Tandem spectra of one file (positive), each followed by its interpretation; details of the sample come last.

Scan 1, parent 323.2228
79.055 999 C6H7+
81.070 619 C6H9+
83.050 170 C5H7O+
83.087 276 C6H11+
85.067 188
91.054 698 C7H7+
93.071 718 C7H9+
95.050 748 C6H7O+
95.087 673 C7H11+
99.083 206
105.046 530
105.070 197 C8H9+
107.051 249
107.085 188 C8H11+
109.099 460
117.072 258
119.088 371
123.079 220 C8H11O+
129.073 254
151.109 168
175.112 224 C12H15O+ (C7H16O3 lost)
205.160 188 C14H21O+ (C5H10O3 lost)
207.140 197 C13H19O2+ (C6H12O2 lost)
273.184 179 C18H25O2+ (CH6O2 lost)
275.199 202 C18H27O2+ (CH4O2 lost)
291.202 301
293.210 353 C18H29O3+ (CH2O lost)
321.242 181
-> The ion is C19H31O4+. Observed at 3.7 min.

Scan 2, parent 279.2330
77.041 151
79.055 441 C6H7+
80.058 72
81.033 193 C5H5O+ (C13H26O lost)
81.071 999 C6H9+ (C12H22O2 lost)
82.077 64
83.088 116
91.054 449 C7H7+ (C11H24O2 lost)
93.071 525 C7H9+ (C11H22O2 lost)
95.049 99 C6H7O+ (C12H24O lost)
95.086 223 C7H11+ (C11H20O2 lost)
105.046 105
105.071 196 C8H9+ (C10H22O2 lost)
106.073 74
107.087 132 C8H11+ (C10H20O2 lost)
109.101 90 C8H13+ (C10H18O2 lost)
115.056 72 C9H7+ (C9H24O2 lost)
117.956 69
121.101 75 C9H13+ (C9H18O2 lost)
123.075 69
123.120 66
127.036 66
147.118 93 C11H15+ (C7H16O2 lost)
149.024 196
153.029 74
173.134 105
191.039 69
217.207 66
-> The ion is C18H31O2+. Observed at 4.0 min.

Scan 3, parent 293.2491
79.055 656 C6H7+
81.034 135 C5H5O+
81.071 999 C6H9+
83.050 50 C5H7O+
83.087 108 C6H11+
91.055 211 C7H7+
92.059 52
93.070 408 C7H9+
95.049 172 C6H7O+ (C13H26O lost)
95.086 739 C7H11+ (C12H22O2 lost)
96.090 55
97.101 48 C7H13+ (C12H20O2 lost)
105.046 170
105.072 115 C8H9+ (C11H24O2 lost)
107.088 101
108.058 48
109.066 54 C7H9O+ (C12H24O lost)
109.102 126 C8H13+ (C11H20O2 lost)
117.070 61 C9H9+ (C10H24O2 lost)
119.087 123 C9H11+ (C10H22O2 lost)
121.065 64 C8H9O+ (C11H24O lost)
131.083 74
133.103 55
147.116 51 C11H15+ (C8H18O2 lost)
151.114 50 C10H15O+ (C9H18O lost)
179.141 45
277.222 63
293.245 105 precursor
-> The ion is C19H33O2+. Observed at 4.0 min.

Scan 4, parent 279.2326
79.054 400 C6H7+
81.071 999 C6H9+ (C12H22O2 lost)
83.050 28
91.055 179 C7H7+ (C11H24O2 lost)
92.060 39
93.070 167 C7H9+ (C11H22O2 lost)
95.048 36
95.086 425 C7H11+ (C11H20O2 lost)
97.102 24
105.043 96
105.070 72 C8H9+ (C10H22O2 lost)
106.047 21
107.087 165 C8H11+ (C10H20O2 lost)
109.067 28
109.104 64
110.109 27
117.071 54 C9H9+ (C9H22O2 lost)
119.084 24
121.043 22
121.102 56 C9H13+ (C9H18O2 lost)
135.117 23
145.097 21
161.135 29
173.131 51
177.126 23
209.153 21
279.234 120 precursor
-> The ion is C18H31O2+. Observed at 3.5 min.

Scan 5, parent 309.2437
79.055 736 C6H7+
81.034 117 C5H5O+
81.070 999 C6H9+
83.085 107 C6H11+
91.054 423 C7H7+
93.070 237 C7H9+
95.047 260
95.086 380 C7H11+
105.046 400
105.071 434 C8H9+
107.049 175 C7H7O+
107.084 145 C8H11+
108.047 133
109.099 114
117.072 171 C9H9+ (C10H24O3 lost)
129.071 104 C10H9+ (C9H24O3 lost)
131.085 137 C10H11+ (C9H22O3 lost)
133.101 160 C10H13+ (C9H20O3 lost)
135.119 227
145.106 128
149.098 209
149.136 109
152.116 107
187.114 107
193.128 105
219.175 107 C15H23O+ (C4H10O2 lost)
277.214 178
293.216 219
-> The ion is C19H33O3+. Likely class: Fatty Acyls. Observed at 3.9 min.

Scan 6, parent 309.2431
79.055 999 C6H7+
80.058 67
81.034 476 C5H5O+
81.071 819 C6H9+
83.049 183 C5H7O+
83.087 187 C6H11+
91.055 610 C7H7+
93.070 534 C7H9+
95.049 262 C6H7O+
95.086 295 C7H11+
97.066 77 C6H9O+
97.103 183 C7H13+
105.045 248
105.070 302 C8H9+
107.086 190 C8H11+
109.102 130 C8H13+
119.087 193 C9H11+ (C10H22O3 lost)
121.101 141 C9H13+ (C10H20O3 lost)
125.096 93 C8H13O+ (C11H20O2 lost)
131.085 70 C10H11+ (C9H22O3 lost)
133.103 158 C10H13+ (C9H20O3 lost)
135.117 82 C10H15+ (C9H18O3 lost)
151.113 393 C10H15O+ (C9H18O2 lost)
161.135 69
163.112 124
179.147 94
277.217 374 C18H29O2+ (CH4O lost)
293.212 75
-> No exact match. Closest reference: FA 18:3;O ([M+H]+ 295.2268), shifted by +14.0157 (+CH2). That gives C19H32O3 ([M+H]+). The formula is firmer than the structure. Observed at 3.7 min.

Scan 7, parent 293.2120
77.038 46 C6H5+
79.055 362 C6H7+
81.034 270 C5H5O+
81.071 315 C6H9+
83.049 94 C5H7O+
83.085 78 C6H11+
91.055 280 C7H7+
93.070 245 C7H9+
95.051 270 C6H7O+ (C12H22O2 lost)
95.086 197 C7H11+ (C11H18O3 lost)
97.064 76 C6H9O+ (C12H20O2 lost)
105.045 183
105.071 100 C8H9+ (C10H20O3 lost)
107.050 163 C7H7O+ (C11H22O2 lost)
107.086 81 C8H11+ (C10H18O3 lost)
108.058 80
109.066 57 C7H9O+ (C11H20O2 lost)
117.070 54 C9H9+ (C9H20O3 lost)
119.087 53 C9H11+ (C9H18O3 lost)
121.064 153 C8H9O+ (C10H20O2 lost)
135.081 63 C9H11O+ (C9H18O2 lost)
135.115 48
151.112 97 C10H15O+ (C8H14O2 lost)
165.128 91 C11H17O+ (C7H12O2 lost)
177.126 57 C12H17O+ (C6H12O2 lost)
179.145 66 C12H19O+ (C6H10O2 lost)
277.220 168
293.212 999 precursor
-> The ion is C18H29O3+. Observed at 3.8 min.

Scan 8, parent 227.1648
79.054 735 C6H7+ (C7H16O3 lost)
80.059 187
81.070 999 C6H9+ (C7H14O3 lost)
83.052 127
90.941 119
91.055 602 C7H7+ (C6H16O3 lost)
93.072 611 C7H9+ (C6H14O3 lost)
95.084 391 C7H11+ (C6H12O3 lost)
97.065 300 C6H9O+ (C7H14O2 lost)
102.957 98
105.044 332
105.069 213 C8H9+ (C5H14O3 lost)
106.075 169
107.088 436
116.971 163
117.071 279 C9H9+ (C4H14O3 lost)
118.075 107
121.101 110 C9H13+ (C4H10O3 lost)
127.076 113 C7H11O2+ (C6H12O lost)
129.072 246
131.085 139 C10H11+ (C3H12O3 lost)
132.991 113
135.117 110 C10H15+ (C3H8O3 lost)
149.136 308
157.101 148 C12H13+ (CH10O3 lost)
161.973 136
195.140 222
196.144 119
-> The ion is C13H23O3+. Observed at 3.7 min.

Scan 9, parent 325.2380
79.054 600 C6H7+
81.070 554 C6H9+
83.050 285 C5H7O+
85.067 243 C5H9O+
91.055 999 C7H7+
93.070 491 C7H9+
95.051 380 C6H7O+
95.085 492 C7H11+
105.045 283
105.070 607 C8H9+
117.071 475 C9H9+
119.061 142
119.086 449 C9H11+
121.067 146
121.100 222 C9H13+
123.043 164 C7H7O2+
125.096 165 C8H13O+
128.063 185
131.086 310 C10H11+ (C9H22O4 lost)
133.102 308 C10H13+ (C9H20O4 lost)
135.120 183
149.095 193 C10H13O+ (C9H20O3 lost)
178.078 273
179.087 153
223.081 274
251.073 160
275.207 148
291.193 158
-> The ion is C19H33O4+. Observed at 3.6 min.

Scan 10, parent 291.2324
79.055 650 C6H7+
81.034 419 C5H5O+
81.070 629 C6H9+
83.047 238
83.084 158
91.054 999 C7H7+
93.070 402 C7H9+ (C12H22O2 lost)
95.049 315 C6H7O+ (C13H24O lost)
95.086 251 C7H11+ (C12H20O2 lost)
105.045 434
105.072 202
107.086 255 C8H11+ (C11H20O2 lost)
109.100 81 C8H13+ (C11H18O2 lost)
111.046 72
115.056 67
117.071 161 C9H9+ (C10H22O2 lost)
119.082 129
121.062 151
121.103 70
130.084 71
135.120 113
147.118 72 C11H15+ (C8H16O2 lost)
157.105 138
161.138 120
175.110 90
200.149 71
229.200 74
277.229 83
-> The ion is C19H31O2+. Observed at 3.7 min.

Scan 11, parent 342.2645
79.055 999 C6H7+
81.070 659 C6H9+
83.050 235 C5H7O+
83.086 200 C6H11+
85.063 123
91.054 518 C7H7+
93.071 481 C7H9+
95.049 113 C6H7O+
95.087 537 C7H11+
105.043 106
105.068 196
107.086 136 C8H11+
109.103 388 C8H13+
115.056 101
119.086 119 C9H11+
125.095 214 C8H13O+
131.086 232 C10H11+
145.104 195
147.081 148 C10H11O+ (C9H25NO3 lost)
151.113 132 C10H15O+ (C9H21NO3 lost)
154.125 110
171.114 117
177.129 106 C12H17O+ (C7H19NO3 lost)
275.204 113
293.213 502 C18H29O3+ (CH7NO lost)
294.217 105
298.278 342
340.287 153
-> Likely formula C19H32O4 ([M+NH4]+, ion C19H36NO4+). Observed at 3.9 min.

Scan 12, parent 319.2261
79.056 435
81.070 467 C6H9+
91.054 999 C7H7+
93.070 435 C7H9+
95.052 169
95.086 200 C7H11+
97.064 191 C6H9O+
99.079 122
105.045 207
105.072 272
107.050 232 C7H7O+
115.053 138 C9H7+
121.067 501
121.103 132 C9H13+ (C11H18O3 lost)
129.070 257 C10H9+ (C10H22O3 lost)
131.083 204
137.096 179 C9H13O+ (C11H18O2 lost)
143.083 169
145.064 188 C10H9O+ (C10H22O2 lost)
147.083 179
157.097 122
159.080 138 C11H11O+ (C9H20O2 lost)
179.145 207
191.142 128 C13H19O+ (C7H12O2 lost)
253.979 153
289.221 122
317.209 182
319.225 639 precursor
-> The ion is C20H31O3+. Observed at 3.7 min.

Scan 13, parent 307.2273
79.055 999 C6H7+
81.033 251 C5H5O+
81.070 951 C6H9+
83.048 265 C5H7O+
83.086 120 C6H11+
91.054 927 C7H7+
93.070 435 C7H9+
95.049 392 C6H7O+
95.086 284 C7H11+
97.102 185 C7H13+
105.045 442
105.070 461 C8H9+
107.049 154 C7H7O+
107.086 222 C8H11+
109.100 116 C8H13+ (C11H18O3 lost)
117.069 252 C9H9+ (C10H22O3 lost)
119.086 175 C9H11+ (C10H20O3 lost)
121.066 140 C8H9O+ (C11H22O2 lost)
121.101 114 C9H13+ (C10H18O3 lost)
123.052 109
123.081 156 C8H11O+ (C11H20O2 lost)
129.069 138 C10H9+ (C9H22O3 lost)
131.086 159 C10H11+ (C9H20O3 lost)
133.103 169 C10H13+ (C9H18O3 lost)
151.114 110
159.118 102 C12H15+ (C7H16O3 lost)
177.130 142
277.217 240 C18H29O2+ (CH2O lost)
-> The ion is C19H31O3+. Observed at 3.5 min.

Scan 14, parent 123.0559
78.035 94 C5H4N+ (CH3NO lost)
79.040 17
80.050 506 C5H6N+ (HNCO lost)
81.053 55
83.061 12
96.045 124 C5H6NO+ (HCN lost)
97.047 24
106.029 38 C6H4NO+ (NH3 lost)
123.055 999 precursor
-> Nicotinamide, NC(=O)c1cccnc1; C6H6N2O, [M+H]+. No standard was run. Likely class: Pyridines and derivatives. Observed at 3.7 min.
Ranked candidates for C6H6N2O [M+H]+: Nicotinamide, NC(=O)c1cccnc1 (91%); none of these (9%)

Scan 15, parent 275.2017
79.054 999 C6H7+ (C12H20O2 lost)
80.057 97
81.070 974 C6H9+ (C12H18O2 lost)
91.054 765 C7H7+ (C11H20O2 lost)
93.071 398 C7H9+ (C11H18O2 lost)
94.074 101
95.051 212 C6H7O+ (C12H20O lost)
95.087 202 C7H11+ (C11H16O2 lost)
97.103 120
105.044 252
105.072 526
106.079 86
109.062 177
109.102 187 C8H13+ (C10H14O2 lost)
119.060 99
119.086 558 C9H11+ (C9H16O2 lost)
121.067 141
121.101 231 C9H13+ (C9H14O2 lost)
123.117 84 C9H15+ (C9H12O2 lost)
129.070 105 C10H9+ (C8H18O2 lost)
133.103 139 C10H13+ (C8H14O2 lost)
137.091 88
145.103 236
148.123 88
149.097 111 C10H13O+ (C8H14O lost)
177.124 111
198.140 88
275.202 156 precursor
-> The ion is C18H27O2+. Observed at 3.6 min.

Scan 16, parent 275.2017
79.055 552 C6H7+ (C12H20O2 lost)
81.071 580 C6H9+ (C12H18O2 lost)
83.051 160
86.034 89
91.053 562
92.058 97
93.071 709 C7H9+ (C11H18O2 lost)
95.049 131 C6H7O+ (C12H20O lost)
95.086 374 C7H11+ (C11H16O2 lost)
105.023 105
105.045 214
105.071 999 C8H9+ (C10H18O2 lost)
118.077 92
119.086 390 C9H11+ (C9H16O2 lost)
121.103 92 C9H13+ (C9H14O2 lost)
133.102 214 C10H13+ (C8H14O2 lost)
136.122 120
141.069 180 C11H9+ (C7H18O2 lost)
143.089 107
148.088 92
161.049 105
169.101 167
175.147 99 C13H19+ (C5H8O2 lost)
177.138 115
232.891 115
237.214 99
257.193 102
275.203 128 precursor
-> The ion is C18H27O2+. Observed at 3.6 min.
Ranked candidates for C18H26O2 [M+H]+: Nandrolone, CC12CCC3C4CCC(=O)C=C4CCC3C1CCC2O (30%); CC12CCCC1C1CCC3=CC(=O)CCC3(O)C1CC2 (5%); none of these (65%)

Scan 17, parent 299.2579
79.055 505 C6H7+
81.070 999 C6H9+
83.049 92 C5H7O+
83.085 207 C6H11+
91.056 204
92.058 87
93.071 679 C7H9+
95.086 447 C7H11+
97.067 128
105.044 115
105.068 81
108.088 90
120.088 85
121.102 292 C9H13+ (C9H22O3 lost)
125.094 100
135.119 145
140.989 77
149.134 75 C11H17+ (C7H18O3 lost)
169.124 219 C10H17O2+ (C8H18O lost)
169.160 226 C11H21O+ (C7H14O2 lost)
183.140 434
217.192 77
233.225 213 C17H29+ (CH6O3 lost)
245.155 94
251.197 158
251.231 132
261.224 75
279.231 277
-> The ion is C18H35O3+. Observed at 3.9 min.

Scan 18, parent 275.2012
79.055 628 C6H7+ (C12H20O2 lost)
81.033 135 C5H5O+ (C13H22O lost)
81.072 329
91.055 999 C7H7+ (C11H20O2 lost)
92.058 160
93.070 446 C7H9+ (C11H18O2 lost)
95.050 135 C6H7O+ (C12H20O lost)
95.087 207 C7H11+ (C11H16O2 lost)
103.052 149
105.045 367
105.071 675 C8H9+ (C10H18O2 lost)
109.030 107
109.066 117 C7H9O+ (C11H18O lost)
119.086 452 C9H11+ (C9H16O2 lost)
121.064 181 C8H9O+ (C10H18O lost)
121.104 171
129.070 113 C10H9+ (C8H18O2 lost)
131.084 137
133.066 102 C9H9O+ (C9H18O lost)
133.099 162
145.105 122
165.125 109
185.133 117 C14H17+ (C4H10O2 lost)
188.112 149
256.277 105
257.187 135
260.122 96
275.200 544 precursor
-> The ion is C18H27O2+. Observed at 3.5 min.
Ranked candidates for C18H26O2 [M+H]+: Nandrolone, CC12CCC3C4CCC(=O)C=C4CCC3C1CCC2O (29%); CC12CC3CCC4=CC(=O)CCC4C3CC1CCC2O (3%); none of these (68%)

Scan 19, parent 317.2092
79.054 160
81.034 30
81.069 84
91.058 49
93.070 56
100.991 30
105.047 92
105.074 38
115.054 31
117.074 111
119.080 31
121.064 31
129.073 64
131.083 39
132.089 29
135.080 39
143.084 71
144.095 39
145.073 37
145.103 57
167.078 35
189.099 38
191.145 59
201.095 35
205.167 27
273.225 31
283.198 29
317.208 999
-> Unassigned. Observed at 3.7 min.

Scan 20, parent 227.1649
77.038 117 C6H5+ (C7H18O3 lost)
79.054 772 C6H7+ (C7H16O3 lost)
80.010 93
81.070 999 C6H9+ (C7H14O3 lost)
83.047 111
83.084 364 C6H11+ (C7H12O3 lost)
85.067 134
91.053 961 C7H7+ (C6H16O3 lost)
93.068 486
95.051 166 C6H7O+ (C7H16O2 lost)
95.087 582 C7H11+ (C6H12O3 lost)
97.062 175
105.045 457
105.069 227 C8H9+ (C5H14O3 lost)
107.083 204
111.081 151 C7H11O+ (C6H12O2 lost)
116.975 172
117.996 134
121.102 166 C9H13+ (C4H10O3 lost)
131.002 108
131.086 533 C10H11+ (C3H12O3 lost)
135.121 96
142.089 131
156.092 119
173.013 102
175.018 108
195.136 151 C12H19O2+ (CH4O lost)
203.024 102
-> The ion is C13H23O3+. Observed at 3.7 min.

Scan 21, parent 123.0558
78.034 171 C5H4N+ (CH3NO lost)
80.050 804 C5H6N+ (HNCO lost)
81.054 39
96.045 204 C5H6NO+ (HCN lost)
123.056 999 precursor
-> Nicotinamide, NC(=O)c1cccnc1; C6H6N2O, [M+H]+. No standard was run. Likely class: Pyridines and derivatives. Observed at 3.7 min.
Ranked candidates for C6H6N2O [M+H]+: Nicotinamide, NC(=O)c1cccnc1 (90%); none of these (10%)

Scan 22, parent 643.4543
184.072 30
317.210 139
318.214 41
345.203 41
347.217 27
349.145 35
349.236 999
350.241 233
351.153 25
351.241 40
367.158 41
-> No annotation. Observed at 3.7 min.

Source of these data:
Sample origin: Mus musculus
Acquired on: maXis
Preparation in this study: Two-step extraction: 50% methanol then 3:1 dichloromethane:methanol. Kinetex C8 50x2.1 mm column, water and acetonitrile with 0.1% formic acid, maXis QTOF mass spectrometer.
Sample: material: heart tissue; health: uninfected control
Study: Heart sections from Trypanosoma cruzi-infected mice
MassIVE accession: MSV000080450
